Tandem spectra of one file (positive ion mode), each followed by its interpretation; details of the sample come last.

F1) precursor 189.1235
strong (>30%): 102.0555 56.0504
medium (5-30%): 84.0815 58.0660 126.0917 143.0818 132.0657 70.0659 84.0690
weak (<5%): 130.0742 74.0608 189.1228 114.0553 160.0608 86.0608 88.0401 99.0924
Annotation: C8H17N2O3+; most likely C8H16N2O3 as [M+H]+. No structure assigned. Likely class: Carboxylic acids and derivatives. Eluted at 67 s.
Annotated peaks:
- 56.0504 C3H6N+
- 58.0660 C3H8N+
- 70.0659 C4H8N+
- 74.0608 C3H8NO+
- 84.0815 C5H10N+
- 102.0555 C4H8NO2+ (C4H9NO lost)
- 114.0553 C5H8NO2+ (C3H9NO lost)
- 126.0917 C7H12NO+ (CH5NO2 lost)
- 132.0657 C5H10NO3+ (C3H7N lost)
- 143.0818 C6H11N2O2+ (C2H6O lost)
- 189.1228 precursor

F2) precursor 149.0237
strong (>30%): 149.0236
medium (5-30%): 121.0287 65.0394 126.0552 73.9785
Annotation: Ion formula C8H5O3+; adduct and structure open. Eluted at 300 s.
Annotated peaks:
- 65.0394 C5H5+ (C3O3 lost)
- 121.0287 C7H5O2+ (CO lost)
- 149.0236 precursor

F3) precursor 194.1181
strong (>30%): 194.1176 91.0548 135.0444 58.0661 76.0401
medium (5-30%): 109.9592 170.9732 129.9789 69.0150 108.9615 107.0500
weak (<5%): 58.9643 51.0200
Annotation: Ion formula C11H16NO2+; adduct and structure open. Eluted at 312 s.
Annotated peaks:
- 58.0661 C3H8N+
- 76.0401 C2H6NO2+
- 91.0548 C7H7+
- 107.0500 C7H7O+ (C4H9NO lost)
- 135.0444 C8H7O2+ (C3H9N lost)
- 194.1176 precursor

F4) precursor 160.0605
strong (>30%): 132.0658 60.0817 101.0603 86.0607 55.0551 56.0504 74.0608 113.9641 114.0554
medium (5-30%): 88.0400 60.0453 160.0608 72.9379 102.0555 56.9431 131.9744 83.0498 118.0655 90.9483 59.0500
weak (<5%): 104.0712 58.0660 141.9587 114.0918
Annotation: Ion formula C6H10NO4+; adduct and structure open. May be an in-source fragment. Eluted at 71 s.
Annotated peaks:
- 55.0551 C4H7+
- 56.0504 C3H6N+
- 59.0500 C3H7O+
- 60.0453 C2H6NO+
- 60.0817 C3H10N+ (C3O4 lost)
- 74.0608 C3H8NO+ (C3H2O3 lost)
- 83.0498 C5H7O+ (CH3NO3 lost)
- 86.0607 C4H8NO+ (C2H2O3 lost)
- 88.0400 C3H6NO2+ (C3H4O2 lost)
- 101.0603 C5H9O2+ (CHNO2 lost)
- 102.0555 C4H8NO2+ (C2H2O2 lost)
- 104.0712 C4H10NO2+ (C2O2 lost)
- 114.0554 C5H8NO2+ (CH2O2 lost)
- 132.0658 C5H10NO3+ (CO lost)
- 160.0608 precursor

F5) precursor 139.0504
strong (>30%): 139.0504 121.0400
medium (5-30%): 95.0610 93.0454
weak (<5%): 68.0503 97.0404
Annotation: Neutral formula C6H6N2O2 ([M+H]+); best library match Urocanic acid, SMILES O=C(O)C=Cc1cnc[nH]1. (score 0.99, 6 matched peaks). Eluted at 69 s.
Annotated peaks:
- 68.0503 C4H6N+ (C2HNO2 lost)
- 93.0454 C5H5N2+ (CH2O2 lost)
- 95.0610 C5H7N2+ (CO2 lost)
- 97.0404 C4H5N2O+ (C2H2O lost)
- 121.0400 C6H5N2O+ (H2O lost)
- 139.0504 precursor

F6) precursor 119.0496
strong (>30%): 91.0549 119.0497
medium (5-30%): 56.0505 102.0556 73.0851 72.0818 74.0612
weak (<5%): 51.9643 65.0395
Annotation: Ion formula C8H7O+; adduct and structure open. May be an in-source fragment. Eluted at 83 s.
Annotated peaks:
- 65.0395 C5H5+ (C3H2O lost)
- 91.0549 C7H7+ (CO lost)
- 119.0497 precursor

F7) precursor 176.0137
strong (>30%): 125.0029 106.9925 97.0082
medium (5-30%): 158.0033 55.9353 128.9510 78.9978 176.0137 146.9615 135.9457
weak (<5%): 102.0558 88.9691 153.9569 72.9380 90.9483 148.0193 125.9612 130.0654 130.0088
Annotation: Not annotated. Eluted at 208 s.

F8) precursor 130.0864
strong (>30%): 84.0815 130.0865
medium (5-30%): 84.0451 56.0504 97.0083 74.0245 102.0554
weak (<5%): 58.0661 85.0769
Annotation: Ion formula C6H12NO2+; adduct and structure open. Likely class: Carboxylic acids and derivatives. Eluted at 64 s.
Annotated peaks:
- 56.0504 C3H6N+ (C3H6O2 lost)
- 74.0245 C2H4NO2+ (C4H8 lost)
- 84.0451 C4H6NO+ (C2H6O lost)
- 84.0815 C5H10N+ (CH2O2 lost)
- 102.0554 C4H8NO2+ (C2H4 lost)
- 130.0865 precursor

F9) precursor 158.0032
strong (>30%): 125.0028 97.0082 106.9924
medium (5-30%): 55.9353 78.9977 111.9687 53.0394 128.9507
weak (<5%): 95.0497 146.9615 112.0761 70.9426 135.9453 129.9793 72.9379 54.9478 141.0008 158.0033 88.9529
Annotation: Not annotated. Eluted at 137 s.

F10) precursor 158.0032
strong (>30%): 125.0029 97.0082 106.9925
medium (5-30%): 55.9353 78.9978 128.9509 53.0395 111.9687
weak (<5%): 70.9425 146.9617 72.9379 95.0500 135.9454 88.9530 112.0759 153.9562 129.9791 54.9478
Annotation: Unknown. Eluted at 247 s.

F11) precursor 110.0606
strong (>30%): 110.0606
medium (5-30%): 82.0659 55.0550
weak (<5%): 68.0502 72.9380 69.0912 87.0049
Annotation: Ion formula C6H8NO+; adduct and structure open. Eluted at 146 s.
Annotated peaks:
- 55.0550 C4H7+ (C2HNO lost)
- 68.0502 C4H6N+ (C2H2O lost)
- 82.0659 C5H8N+ (CO lost)
- 110.0606 precursor

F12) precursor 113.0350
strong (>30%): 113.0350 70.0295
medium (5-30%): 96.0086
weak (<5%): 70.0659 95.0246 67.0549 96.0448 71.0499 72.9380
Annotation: C4H5N2O2+; most likely C4H4N2O2 as [M+H]+. No structure assigned. Eluted at 71 s.
Annotated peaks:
- 70.0295 C3H4NO+ (HNCO lost)
- 95.0246 C4H3N2O+ (H2O lost)
- 96.0086 C4H2NO2+ (NH3 lost)
- 113.0350 precursor
Ranked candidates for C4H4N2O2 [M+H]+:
- Uracil, O=c1cc[nH]c(=O)[nH]1 (0.38)
- other (0.62)

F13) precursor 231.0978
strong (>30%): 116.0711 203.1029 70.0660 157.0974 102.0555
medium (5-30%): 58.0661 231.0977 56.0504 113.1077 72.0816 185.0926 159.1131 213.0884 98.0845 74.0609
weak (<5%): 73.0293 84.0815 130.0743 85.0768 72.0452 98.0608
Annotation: C9H15N2O5+; most likely C9H14N2O5 as [M+H]+. No structure assigned. Eluted at 70 s.
Annotated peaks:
- 56.0504 C3H6N+
- 58.0661 C3H8N+
- 70.0660 C4H8N+
- 72.0816 C4H10N+
- 73.0293 C3H5O2+
- 74.0609 C3H8NO+
- 84.0815 C5H10N+
- 85.0768 C4H9N2+
- 102.0555 C4H8NO2+
- 113.1077 C6H13N2+
- 116.0711 C5H10NO2+
- 157.0974 C7H13N2O2+ (C2H2O3 lost)
- 159.1131 C7H15N2O2+ (C2O3 lost)
- 185.0926 C8H13N2O3+ (CH2O2 lost)
- 203.1029 C8H15N2O4+ (CO lost)
- 213.0884 C9H13N2O4+ (H2O lost)
- 231.0977 precursor

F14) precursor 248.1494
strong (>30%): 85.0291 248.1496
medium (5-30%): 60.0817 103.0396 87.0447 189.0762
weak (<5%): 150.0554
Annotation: [M+H]+ of CAR 4:0;O, C11H21NO5 (rule-based lipid annotation). Eluted at 76 s.
Annotated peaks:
- 60.0817 C3H10N+
- 85.0291 C4H5O2+
- 87.0447 C4H7O2+
- 103.0396 C4H7O3+
- 150.0554 C8H8NO2+ (C3H14O3 lost)
- 189.0762 C8H13O5+ (C3H9N lost)
- 248.1496 precursor

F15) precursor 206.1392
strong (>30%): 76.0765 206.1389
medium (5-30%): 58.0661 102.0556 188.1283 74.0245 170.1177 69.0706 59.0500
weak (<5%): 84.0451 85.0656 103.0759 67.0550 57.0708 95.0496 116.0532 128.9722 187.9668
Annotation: Level 2: Dexpanthenol | C9H19NO4 | [M+H]+ | C(CO)CNC(=O)C(O)C(C)(C)CO. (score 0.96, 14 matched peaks). Eluted at 267 s.
Annotated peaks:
- 57.0708 C4H9+
- 58.0661 C3H8N+
- 59.0500 C3H7O+
- 67.0550 C5H7+
- 69.0706 C5H9+
- 74.0245 C2H4NO2+
- 76.0765 C3H10NO+
- 84.0451 C4H6NO+
- 85.0656 C5H9O+
- 95.0496 C6H7O+
- 102.0556 C4H8NO2+ from *C(=O)NCCCO
- 103.0759 C5H11O2+ from *C(O)C(C)(C)CO
- 170.1177 C9H16NO2+ (2 H2O lost)
- 188.1283 C9H18NO3+ (H2O lost)
- 206.1389 precursor

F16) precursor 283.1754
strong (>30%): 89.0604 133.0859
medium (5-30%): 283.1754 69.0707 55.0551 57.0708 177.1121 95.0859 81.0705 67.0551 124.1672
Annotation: Hexaethylene glycol, OCCOCCOCCOCCOCCOCCO; C12H26O7, [M+H]+. No standard was run. Eluted at 281 s.
Annotated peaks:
- 55.0551 C4H7+
- 57.0708 C4H9+
- 67.0551 C5H7+
- 69.0707 C5H9+
- 81.0705 C6H9+
- 89.0604 C4H9O2+ from *CCOCCO
- 95.0859 C7H11+
- 133.0859 C6H13O3+ from *CCOCCOCCO
- 177.1121 C8H17O4+ from *CCOCCOCCOCCO
- 283.1754 precursor
Ranked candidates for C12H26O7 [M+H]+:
- Hexaethylene glycol, OCCOCCOCCOCCOCCOCCO (0.91)
- other (0.09)

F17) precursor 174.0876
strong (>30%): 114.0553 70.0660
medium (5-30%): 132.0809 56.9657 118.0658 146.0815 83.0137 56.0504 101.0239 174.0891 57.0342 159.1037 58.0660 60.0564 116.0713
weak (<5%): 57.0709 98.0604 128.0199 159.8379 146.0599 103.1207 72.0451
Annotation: Ion formula C6H12N3O3+; adduct and structure open. Eluted at 63 s.
Annotated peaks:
- 56.0504 C3H6N+
- 57.0342 C3H5O+
- 57.0709 C4H9+
- 58.0660 C3H8N+
- 70.0660 C4H8N+
- 72.0451 C3H6NO+
- 83.0137 C4H3O2+ (C2H9N3O lost)
- 98.0604 C5H8NO+ (CH4N2O2 lost)
- 101.0239 C4H5O3+ (C2H7N3 lost)
- 114.0553 C5H8NO2+ (CH4N2O lost)
- 116.0713 C5H10NO2+ (CH2N2O lost)
- 174.0891 precursor
Ranked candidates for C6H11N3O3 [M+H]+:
- 2-oxoarginine, N=C(N)NCCCC(=O)C(=O)O (0.41)
- other (0.59)

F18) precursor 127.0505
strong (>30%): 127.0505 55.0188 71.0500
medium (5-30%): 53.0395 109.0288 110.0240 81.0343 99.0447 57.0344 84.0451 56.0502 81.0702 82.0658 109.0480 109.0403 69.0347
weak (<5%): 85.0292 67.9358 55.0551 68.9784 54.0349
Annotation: Ion formula C5H7N2O2+; adduct and structure open. Eluted at 118 s.
Annotated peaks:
- 53.0395 C4H5+ (CH2N2O2 lost)
- 54.0349 C3H4N+ (C2H3NO2 lost)
- 55.0188 C3H3O+ (C2H4N2O lost)
- 55.0551 C4H7+ (CN2O2 lost)
- 56.0502 C3H6N+ (C2HNO2 lost)
- 57.0344 C3H5O+ (C2H2N2O lost)
- 69.0347 C4H5O+ (CH2N2O lost)
- 71.0500 C4H7O+ (CN2O lost)
- 84.0451 C4H6NO+ (HNCO lost)
- 85.0292 C4H5O2+ (CH2N2 lost)
- 109.0403 C5H5N2O+ (H2O lost)
- 110.0240 C5H4NO2+ (NH3 lost)
- 127.0505 precursor

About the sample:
Organism: Mus musculus
MS platform: Q Exactive
Preparation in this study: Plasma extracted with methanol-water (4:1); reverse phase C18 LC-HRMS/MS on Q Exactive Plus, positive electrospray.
Method: C18 positive, Q Exactive Plus
Treatment: control diet
Health: healthy
Extract: methanol-water (4:1)
Material: blood plasma
Strain: C57Bl/6j
Data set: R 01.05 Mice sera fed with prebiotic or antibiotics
Keywords: C57Bl/6, Mice, plasma
